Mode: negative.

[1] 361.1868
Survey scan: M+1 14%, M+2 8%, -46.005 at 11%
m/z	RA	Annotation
55.962	16
57.035	28
59.014	510	C2H3O2-
73.029	25
90.093	14
94.867	15
113.061	18
130.152	16
217.075	20
285.138	17
301.121	26
301.166	999	C15H25O6- (C2H4O2 lost)
Assignment: Composition C17H29O8-; not identified further. This ion alone may not settle the call. Confidence 0.95. Eluted at 14.0 min. Energy setting: 30.

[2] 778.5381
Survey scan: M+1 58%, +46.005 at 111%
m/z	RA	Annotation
116.052	42	C8H6N-
140.012	100	C2H7NO4P-
257.227	157	C19H29-
297.280	739	C19H37O2-
301.217	999	C20H29O2-
302.220	56
395.754	46
494.324	82	C24H49NO7P-
778.547	142	precursor
Assignment: Lipid: PE 19:0_20:5 (C44H78NO8P, [M-H]-). Chain lengths come from the fragments; sn-positions and double-bond positions are open. Eluted at 14.0 min. Energy setting: 30.

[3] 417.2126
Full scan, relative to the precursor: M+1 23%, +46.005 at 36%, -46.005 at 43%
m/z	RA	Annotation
56.055	79
57.034	104	C3H5O-
59.014	999	C2H3O2-
87.009	77	C3H3O3-
99.045	86	C5H7O2-
113.061	88	C6H9O2-
Assignment: Composition C20H33O9-; not identified further. Confidence 0.97. Eluted at 14.0 min. Energy setting: 30.

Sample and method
Organism or sample type: Caenorhabditis elegans
MS platform: Thermo Orbitrap ID-X Tribrid
Material: whole worms (day 1 adults)
Medium: NGM plates with OP50, 51 mM NaCl
Genotype: wild type
Time: day 1 adult
Method: negative mode lipidomics, C18
Sample: sample source: C.Elegans tissue
Dataset: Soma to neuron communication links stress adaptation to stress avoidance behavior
